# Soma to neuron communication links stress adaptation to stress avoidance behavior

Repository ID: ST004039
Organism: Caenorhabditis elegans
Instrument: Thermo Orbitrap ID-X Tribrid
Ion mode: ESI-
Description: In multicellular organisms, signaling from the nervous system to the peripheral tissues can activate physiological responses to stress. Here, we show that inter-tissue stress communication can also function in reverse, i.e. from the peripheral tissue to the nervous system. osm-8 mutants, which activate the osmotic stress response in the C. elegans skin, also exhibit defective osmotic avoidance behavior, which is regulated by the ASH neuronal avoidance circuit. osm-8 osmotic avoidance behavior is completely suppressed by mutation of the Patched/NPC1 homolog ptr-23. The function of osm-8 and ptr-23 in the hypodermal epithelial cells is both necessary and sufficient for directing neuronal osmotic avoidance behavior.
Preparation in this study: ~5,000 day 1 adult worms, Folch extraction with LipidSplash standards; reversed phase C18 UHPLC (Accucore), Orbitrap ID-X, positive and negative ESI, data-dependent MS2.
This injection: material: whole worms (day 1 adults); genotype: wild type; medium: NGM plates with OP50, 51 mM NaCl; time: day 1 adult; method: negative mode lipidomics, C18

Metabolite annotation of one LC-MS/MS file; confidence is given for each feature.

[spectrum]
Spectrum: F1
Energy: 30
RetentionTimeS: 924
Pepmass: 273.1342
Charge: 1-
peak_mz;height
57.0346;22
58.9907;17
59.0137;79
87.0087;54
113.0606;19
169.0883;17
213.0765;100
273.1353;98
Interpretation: Ion formula C13H21O6-; adduct and structure open. Estimated probability 1.00.
Assigned peaks: m/z 273.1353 C13H21O6- precursor; m/z 213.0765 C10H13O5- (loss of C3H8O); m/z 113.0606 C6H9O2-; m/z 87.0087 C3H3O3-; m/z 59.0137 C2H3O2-; m/z 57.0346 C3H5O-

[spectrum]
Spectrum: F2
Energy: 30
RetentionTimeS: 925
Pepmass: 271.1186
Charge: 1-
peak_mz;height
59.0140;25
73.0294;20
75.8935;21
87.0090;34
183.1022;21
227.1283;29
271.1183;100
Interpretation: Ion formula C13H19O6-; adduct and structure open. Estimated probability 0.99.
Assigned peaks: m/z 271.1183 C13H19O6- precursor; m/z 227.1283 C12H19O4- (loss of CO2); m/z 183.1022 C10H15O3- (loss of C3H4O3); m/z 87.0090 C3H3O3-; m/z 73.0294 C3H5O2-; m/z 59.0140 C2H3O2-

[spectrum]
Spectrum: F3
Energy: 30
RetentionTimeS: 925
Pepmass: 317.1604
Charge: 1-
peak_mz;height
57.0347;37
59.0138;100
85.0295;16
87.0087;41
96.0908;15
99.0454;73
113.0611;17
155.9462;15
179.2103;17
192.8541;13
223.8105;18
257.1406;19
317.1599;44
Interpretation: Ion formula C15H25O7-; adduct and structure open. Estimated probability 0.92.
Assigned peaks: m/z 317.1599 C15H25O7- precursor; m/z 113.0611 C6H9O2-; m/z 99.0454 C5H7O2-; m/z 87.0087 C3H3O3-; m/z 85.0295 C4H5O2-; m/z 59.0138 C2H3O2-; m/z 57.0347 C3H5O-

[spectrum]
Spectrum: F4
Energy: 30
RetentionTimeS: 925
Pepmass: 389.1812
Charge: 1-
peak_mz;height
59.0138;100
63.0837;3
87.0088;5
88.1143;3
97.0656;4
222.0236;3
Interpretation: Ion formula C18H29O9-; adduct and structure open. Estimated probability 0.98.
Assigned peaks: m/z 97.0656 C6H9O-; m/z 87.0088 C3H3O3-; m/z 59.0138 C2H3O2-

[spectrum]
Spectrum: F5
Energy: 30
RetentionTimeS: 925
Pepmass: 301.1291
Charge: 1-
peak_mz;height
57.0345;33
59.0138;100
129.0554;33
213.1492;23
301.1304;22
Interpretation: Ion formula C14H21O7-; adduct and structure open. Estimated probability 0.97.
Assigned peaks: m/z 301.1304 C14H21O7- precursor; m/z 213.1492 C12H21O3- (loss of C2O4); m/z 129.0554 C6H9O3-; m/z 59.0138 C2H3O2-; m/z 57.0345 C3H5O-

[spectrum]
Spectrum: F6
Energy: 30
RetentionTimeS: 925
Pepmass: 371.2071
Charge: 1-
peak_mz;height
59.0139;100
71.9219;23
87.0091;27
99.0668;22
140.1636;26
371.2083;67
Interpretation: Ion formula C19H31O7-; adduct and structure open. Estimated probability 0.90.
Assigned peaks: m/z 371.2083 C19H31O7- precursor; m/z 87.0091 C3H3O3-; m/z 59.0139 C2H3O2-

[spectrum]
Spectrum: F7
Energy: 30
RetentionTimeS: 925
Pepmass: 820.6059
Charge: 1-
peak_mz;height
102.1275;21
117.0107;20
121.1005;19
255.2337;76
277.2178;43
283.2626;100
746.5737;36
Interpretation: PC 16:0_18:0, C42H84NO8P, [M+CH3COO]-; phosphatidylcholine by its class-specific fragments.
Assigned peaks: m/z 277.2178 C18H29O2-; m/z 255.2337 C16H31O2-

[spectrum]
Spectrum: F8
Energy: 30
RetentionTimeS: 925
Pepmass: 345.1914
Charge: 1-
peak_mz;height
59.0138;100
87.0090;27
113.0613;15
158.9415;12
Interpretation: Ion formula C17H29O7-; adduct and structure open. Estimated probability 0.97.
Assigned peaks: m/z 113.0613 C6H9O2-; m/z 87.0090 C3H3O3-; m/z 59.0138 C2H3O2-

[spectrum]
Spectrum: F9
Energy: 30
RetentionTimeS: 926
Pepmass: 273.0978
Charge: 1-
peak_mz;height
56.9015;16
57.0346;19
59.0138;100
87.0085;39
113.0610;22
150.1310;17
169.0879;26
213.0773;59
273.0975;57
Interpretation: Ion formula C12H17O7-; adduct and structure open. Estimated probability 0.99.
Assigned peaks: m/z 273.0975 C12H17O7- precursor; m/z 213.0773 C10H13O5- (loss of C2H4O2); m/z 169.0879 C9H13O3-; m/z 113.0610 C6H9O2-; m/z 87.0085 C3H3O3-; m/z 59.0138 C2H3O2-; m/z 57.0346 C3H5O-

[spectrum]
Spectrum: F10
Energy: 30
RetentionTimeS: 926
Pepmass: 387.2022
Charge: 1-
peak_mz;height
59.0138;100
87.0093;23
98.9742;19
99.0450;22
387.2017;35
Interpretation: Ion formula C19H31O8-; adduct and structure open. Estimated probability 0.99.
Assigned peaks: m/z 387.2017 C19H31O8- precursor; m/z 99.0450 C5H7O2-; m/z 87.0093 C3H3O3-; m/z 59.0138 C2H3O2-

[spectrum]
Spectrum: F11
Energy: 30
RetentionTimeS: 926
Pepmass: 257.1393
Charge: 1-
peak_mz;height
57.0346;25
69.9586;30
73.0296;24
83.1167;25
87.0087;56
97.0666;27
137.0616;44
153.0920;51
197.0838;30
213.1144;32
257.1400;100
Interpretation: Ion formula C13H21O5-; adduct and structure open. Estimated probability 0.95.
Assigned peaks: m/z 257.1400 C13H21O5- precursor; m/z 153.0920 C9H13O2-; m/z 137.0616 C8H9O2-; m/z 97.0666 C6H9O-; m/z 87.0087 C3H3O3-; m/z 73.0296 C3H5O2-; m/z 57.0346 C3H5O-

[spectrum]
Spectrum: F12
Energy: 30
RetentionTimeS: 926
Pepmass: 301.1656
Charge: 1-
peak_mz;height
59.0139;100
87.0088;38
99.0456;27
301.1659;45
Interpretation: Ion formula C15H25O6-; adduct and structure open. Estimated probability 0.99.
Assigned peaks: m/z 301.1659 C15H25O6- precursor; m/z 99.0456 C5H7O2-; m/z 87.0088 C3H3O3-; m/z 59.0139 C2H3O2-

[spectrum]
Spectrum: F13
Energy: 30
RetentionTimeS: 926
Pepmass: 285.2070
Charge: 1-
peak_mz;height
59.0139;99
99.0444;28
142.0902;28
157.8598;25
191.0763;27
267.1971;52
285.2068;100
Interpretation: Ion formula C16H29O4-; adduct and structure open. Estimated probability 0.96.
Assigned peaks: m/z 285.2068 C16H29O4- precursor; m/z 267.1971 C16H27O3- (loss of H2O); m/z 99.0444 C5H7O2-; m/z 59.0139 C2H3O2-

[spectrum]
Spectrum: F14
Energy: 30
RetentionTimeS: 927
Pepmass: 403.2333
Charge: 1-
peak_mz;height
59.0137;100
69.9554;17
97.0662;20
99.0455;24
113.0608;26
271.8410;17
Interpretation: Ion formula C20H35O8-; adduct and structure open. Estimated probability 0.98.
Assigned peaks: m/z 113.0608 C6H9O2-; m/z 99.0455 C5H7O2-; m/z 97.0662 C6H9O-; m/z 59.0137 C2H3O2-

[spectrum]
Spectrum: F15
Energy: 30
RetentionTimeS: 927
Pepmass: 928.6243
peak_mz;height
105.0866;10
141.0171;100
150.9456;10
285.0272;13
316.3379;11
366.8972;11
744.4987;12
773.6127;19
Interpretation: Unknown.

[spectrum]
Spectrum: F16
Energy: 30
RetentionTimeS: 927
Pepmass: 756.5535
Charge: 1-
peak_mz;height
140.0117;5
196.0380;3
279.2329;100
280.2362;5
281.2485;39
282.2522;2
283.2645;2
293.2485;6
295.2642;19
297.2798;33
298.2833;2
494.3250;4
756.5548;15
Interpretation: Level 3: PE 37:2 | C42H80NO8P | [M-H]-.
Assigned peaks: m/z 756.5548 C42H79NO8P- precursor; m/z 297.2798 C19H37O2-; m/z 295.2642 C19H35O2-; m/z 293.2485 C19H33O2-; m/z 281.2485 C18H33O2-; m/z 279.2329 C18H31O2-; m/z 140.0117 C2H7NO4P-

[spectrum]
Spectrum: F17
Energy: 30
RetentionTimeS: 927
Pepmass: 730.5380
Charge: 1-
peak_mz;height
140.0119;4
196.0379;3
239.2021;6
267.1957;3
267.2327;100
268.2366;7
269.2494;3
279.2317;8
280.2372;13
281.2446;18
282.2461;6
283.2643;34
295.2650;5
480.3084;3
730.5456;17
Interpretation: Lipid: PE 17:1_18:0 (C40H78NO8P, [M-H]-). Double-bond positions are not determined.
Assigned peaks: m/z 730.5456 C40H77NO8P- precursor; m/z 295.2650 C19H35O2-; m/z 283.2643 C18H35O2-; m/z 267.2327 C17H31O2-; m/z 239.2021 C15H27O2-; m/z 140.0119 C2H7NO4P-

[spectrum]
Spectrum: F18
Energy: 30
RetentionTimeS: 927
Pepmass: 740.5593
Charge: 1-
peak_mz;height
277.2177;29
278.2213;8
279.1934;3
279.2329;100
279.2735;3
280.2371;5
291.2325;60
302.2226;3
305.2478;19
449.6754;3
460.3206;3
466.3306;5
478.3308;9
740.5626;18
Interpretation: [M-H]- of PC O-34:3, C42H80NO7P. Estimated probability 0.95.
Assigned peaks: m/z 740.5626 C42H79NO7P- precursor; m/z 478.3308 C24H49NO6P-; m/z 466.3306 C23H49NO6P-; m/z 305.2478 C20H33O2-; m/z 291.2325 C19H31O2-; m/z 279.2329 C18H31O2-; m/z 277.2177 C18H29O2-

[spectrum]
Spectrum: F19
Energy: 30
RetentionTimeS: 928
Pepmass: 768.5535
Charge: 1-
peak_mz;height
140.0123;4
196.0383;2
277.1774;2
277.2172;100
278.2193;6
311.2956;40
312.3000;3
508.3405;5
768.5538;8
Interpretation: Head-group and chain ions give phosphatidylethanolamine: PE 18:3_20:0, C43H80NO8P, [M-H]-.
Assigned peaks: m/z 768.5538 C43H79NO8P- precursor; m/z 508.3405 C25H51NO7P-; m/z 311.2956 C20H39O2-; m/z 277.2172 C18H29O2-; m/z 140.0123 C2H7NO4P-

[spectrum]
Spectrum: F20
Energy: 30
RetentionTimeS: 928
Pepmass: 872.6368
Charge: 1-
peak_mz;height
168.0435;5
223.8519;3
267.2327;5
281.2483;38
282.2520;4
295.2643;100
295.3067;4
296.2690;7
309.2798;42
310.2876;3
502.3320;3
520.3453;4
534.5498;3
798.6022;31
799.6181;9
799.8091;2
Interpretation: [M+CH3COO]- of PC 38:2, C46H88NO8P (rule-based lipid annotation).
Assigned peaks: m/z 798.6022 C45H85NO8P- (loss of C3H6O2); m/z 309.2798 C20H37O2-; m/z 295.2643 C19H35O2-; m/z 281.2483 C18H33O2-; m/z 267.2327 C17H31O2-; m/z 168.0435 C4H11NO4P-

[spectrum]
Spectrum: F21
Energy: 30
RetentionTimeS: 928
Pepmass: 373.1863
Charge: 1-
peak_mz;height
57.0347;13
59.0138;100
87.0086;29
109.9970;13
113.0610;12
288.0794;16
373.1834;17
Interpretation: Ion formula C18H29O8-; adduct and structure open. Estimated probability 0.98.
Assigned peaks: m/z 373.1834 C18H29O8- precursor; m/z 113.0610 C6H9O2-; m/z 87.0086 C3H3O3-; m/z 59.0138 C2H3O2-; m/z 57.0347 C3H5O-

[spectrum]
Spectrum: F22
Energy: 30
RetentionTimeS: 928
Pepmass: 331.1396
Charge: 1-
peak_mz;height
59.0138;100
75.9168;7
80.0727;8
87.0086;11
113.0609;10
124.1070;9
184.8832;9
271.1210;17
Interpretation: Ion formula C15H23O8-; adduct and structure open. Estimated probability 0.99.
Assigned peaks: m/z 113.0609 C6H9O2-; m/z 87.0086 C3H3O3-; m/z 59.0138 C2H3O2-

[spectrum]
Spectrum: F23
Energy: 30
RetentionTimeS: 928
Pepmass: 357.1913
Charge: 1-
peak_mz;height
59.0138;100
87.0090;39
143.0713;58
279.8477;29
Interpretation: Ion formula C18H29O7-; adduct and structure open. Estimated probability 0.96.
Assigned peaks: m/z 143.0713 C7H11O3-; m/z 87.0090 C3H3O3-; m/z 59.0138 C2H3O2-

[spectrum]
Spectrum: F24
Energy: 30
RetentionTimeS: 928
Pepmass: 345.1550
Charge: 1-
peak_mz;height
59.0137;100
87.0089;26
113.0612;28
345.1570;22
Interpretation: Ion formula C16H25O8-; adduct and structure open. Estimated probability 0.97.
Assigned peaks: m/z 345.1570 C16H25O8- precursor; m/z 113.0612 C6H9O2-; m/z 87.0089 C3H3O3-; m/z 59.0137 C2H3O2-

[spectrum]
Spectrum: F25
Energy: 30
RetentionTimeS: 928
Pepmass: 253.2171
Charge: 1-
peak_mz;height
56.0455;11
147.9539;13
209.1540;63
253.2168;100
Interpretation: Ion formula C16H29O2-; adduct and structure open. May be an in-source fragment. Estimated probability 1.00.
Assigned peaks: m/z 253.2168 C16H29O2- precursor; m/z 209.1540 C13H21O2- (loss of C3H8)

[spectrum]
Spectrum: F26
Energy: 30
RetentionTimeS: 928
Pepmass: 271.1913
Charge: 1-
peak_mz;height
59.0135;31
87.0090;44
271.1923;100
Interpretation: Ion formula C15H27O4-; adduct and structure open. Estimated probability 0.99.
Assigned peaks: m/z 271.1923 C15H27O4- precursor; m/z 87.0090 C3H3O3-; m/z 59.0135 C2H3O2-

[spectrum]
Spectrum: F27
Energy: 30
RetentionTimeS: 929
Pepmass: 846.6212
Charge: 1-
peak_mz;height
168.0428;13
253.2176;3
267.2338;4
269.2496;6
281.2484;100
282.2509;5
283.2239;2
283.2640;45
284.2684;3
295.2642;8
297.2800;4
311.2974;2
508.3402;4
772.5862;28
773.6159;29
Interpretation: Fragments are those of a phosphatidylcholine. Mass fits PC 18:0_18:1, C44H86NO8P, as [M+CH3COO]-.
Assigned peaks: m/z 772.5862 C43H83NO8P- (loss of C3H6O2); m/z 508.3402 C25H51NO7P-; m/z 297.2800 C19H37O2-; m/z 295.2642 C19H35O2-; m/z 283.2640 C18H35O2-; m/z 281.2484 C18H33O2-; m/z 267.2338 C17H31O2-; m/z 168.0428 C4H11NO4P-

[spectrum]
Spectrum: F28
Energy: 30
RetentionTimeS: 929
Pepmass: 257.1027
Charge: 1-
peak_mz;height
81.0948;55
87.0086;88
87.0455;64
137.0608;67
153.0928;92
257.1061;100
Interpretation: Ion formula C12H17O6-; adduct and structure open. Estimated probability 0.98.
Assigned peaks: m/z 153.0928 C9H13O2-; m/z 137.0608 C8H9O2-; m/z 87.0455 C4H7O2-; m/z 87.0086 C3H3O3-

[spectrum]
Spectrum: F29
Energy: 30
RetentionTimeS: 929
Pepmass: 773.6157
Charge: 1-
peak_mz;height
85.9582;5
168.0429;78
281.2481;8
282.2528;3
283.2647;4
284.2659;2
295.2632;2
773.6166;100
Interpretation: Unassigned.
